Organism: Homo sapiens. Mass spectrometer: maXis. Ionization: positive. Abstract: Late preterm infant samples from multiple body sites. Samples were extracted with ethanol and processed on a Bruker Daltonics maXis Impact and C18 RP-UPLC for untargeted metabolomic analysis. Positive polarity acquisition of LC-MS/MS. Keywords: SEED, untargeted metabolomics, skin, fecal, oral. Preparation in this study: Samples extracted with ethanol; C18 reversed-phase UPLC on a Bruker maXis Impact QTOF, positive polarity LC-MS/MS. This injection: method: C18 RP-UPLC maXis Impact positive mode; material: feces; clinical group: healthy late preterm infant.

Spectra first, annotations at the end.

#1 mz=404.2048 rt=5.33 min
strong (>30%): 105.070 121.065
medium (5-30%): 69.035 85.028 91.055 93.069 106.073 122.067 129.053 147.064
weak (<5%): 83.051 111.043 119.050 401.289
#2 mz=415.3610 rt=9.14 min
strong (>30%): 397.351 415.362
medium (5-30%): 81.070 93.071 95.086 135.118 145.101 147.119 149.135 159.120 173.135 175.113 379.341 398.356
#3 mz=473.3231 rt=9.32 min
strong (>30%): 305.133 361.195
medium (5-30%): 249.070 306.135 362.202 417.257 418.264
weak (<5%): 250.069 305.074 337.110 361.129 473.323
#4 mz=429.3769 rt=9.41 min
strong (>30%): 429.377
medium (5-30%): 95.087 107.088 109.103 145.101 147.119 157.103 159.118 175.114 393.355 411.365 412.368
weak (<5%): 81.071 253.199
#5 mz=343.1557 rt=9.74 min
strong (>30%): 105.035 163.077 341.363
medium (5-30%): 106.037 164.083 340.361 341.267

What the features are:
1 (404.2048): Likely formula C22H26O6 ([M+NH4]+, ion C22H30NO6+).
Possible structures for C22H26O6 [M+NH4]+ (probability): 47% Cc1ccc(C2OC3COC(c4ccc(C)cc4)OC3C(C(O)CO)O2)cc1; 9% Cc1ccc(C2OCC(C(O)C(O)C3COC(c4ccc(C)cc4)O3)O2)cc1; 4% Cc1ccccc1C1OC2COC(c3ccccc3C)OC2C(C(O)CO)O1; 3% Cc1ccc(C2OCC(C3OC(c4ccc(C)cc4)OC3C(O)CO)O2)cc1; 37% other
Peak formulas, by exact mass: m/z 69.035 C4H5O+; m/z 85.028 C4H5O2+; m/z 91.055 C7H7+; m/z 93.069 C7H9+; m/z 105.070 C8H9+; m/z 111.043 C6H7O2+; m/z 119.050 C8H7O+; m/z 121.065 C8H9O+; m/z 129.053 C6H9O3+
2 (415.3610): Likely formula C28H46O2 ([M+H]+, ion C28H47O2+).
Possible structures for C28H46O2 [M+H]+ (probability): 21% CC(C)C(C)CCC(C)C1CCC2C3C(C=O)=C4CC(O)CCC4(C)C3CCC12C; 6% CCC(CCCC1CCC2C3C(=O)C=C4CC(O)CCC4(C)C3CCC12C)C(C)C; 4% CC(CCCC(C)(C)C)C1CCC2C3C(=O)C=C4CC(O)CCC4(C)C3CCC12C; 69% other
Peak formulas, by exact mass: m/z 81.070 C6H9+; m/z 93.071 C7H9+; m/z 95.086 C7H11+; m/z 135.118 C10H15+; m/z 145.101 C11H13+; m/z 147.119 C11H15+; m/z 149.135 C11H17+; m/z 173.135 C13H17+; m/z 175.113 C12H15O+; m/z 379.341 C28H43+ loss of 2 H2O; m/z 397.351 C28H45O+ loss of H2O; m/z 415.362 C28H47O2+ precursor
3 (473.3231): Likely formula C29H45O3P ([M+H]+, ion C29H46O3P+). Likely class: Benzene and substituted derivatives. (p = 0.94).
Possible structures for C29H45O3P [M+H]+ (probability): 25% CC(C)(C)c1ccc(OP(C)(=O)Oc2ccc(C(C)(C)C)cc2C(C)(C)C)c(C(C)(C)C)c1; 14% bis(2,4-ditert-butylphenyl) methyl phosphite, COP(Oc1ccc(C(C)(C)C)cc1C(C)(C)C)Oc1ccc(C(C)(C)C)cc1C(C)(C)C; 11% Cc1cc(C(C)(C)C)c(OP(O)Oc2ccc(C(C)(C)C)cc2C(C)(C)C)c(C(C)(C)C)c1; 50% other
Peak formulas, by exact mass: m/z 305.133 C17H22O3P+ loss of C12H24; m/z 361.195 C21H30O3P+ loss of C8H16; m/z 417.257 C25H38O3P+ loss of C4H8; m/z 473.323 C29H46O3P+ precursor
4 (429.3769): The ion is C29H49O2+. Likely class: Steroids and steroid derivatives. (p = 1.00).
Peak formulas, by exact mass: m/z 81.071 C6H9+; m/z 95.087 C7H11+; m/z 107.088 C8H11+; m/z 109.103 C8H13+; m/z 145.101 C11H13+; m/z 147.119 C11H15+; m/z 157.103 C12H13+; m/z 159.118 C12H15+; m/z 175.114 C12H15O+; m/z 393.355 C29H45+ loss of 2 H2O; m/z 411.365 C29H47O+ loss of H2O; m/z 429.377 C29H49O2+ precursor
5 (343.1557): [M+H]+ of C20H22O5: Di(propylene glycol) dibenzoate, CC(COCC(C)OC(=O)c1ccccc1)OC(=O)c1ccccc1, or an isomer much like it.
Possible structures for C20H22O5 [M+H]+ (probability): 48% Di(propylene glycol) dibenzoate, CC(COCC(C)OC(=O)c1ccccc1)OC(=O)c1ccccc1; 14% 2-(2-benzoyloxypropoxy)propyl benzoate, CC(COC(=O)c1ccccc1)OCC(C)OC(=O)c1ccccc1; 7% 2-(1-benzoyloxypropan-2-yloxy)propyl benzoate, CC(COC(=O)c1ccccc1)OC(C)COC(=O)c1ccccc1; 6% 3-(3-benzoyloxypropoxy)propyl benzoate, O=C(OCCCOCCCOC(=O)c1ccccc1)c1ccccc1; 25% other
Peak formulas, by exact mass: m/z 105.035 C7H5O+; m/z 163.077 C10H11O2+ loss of C10H12O3
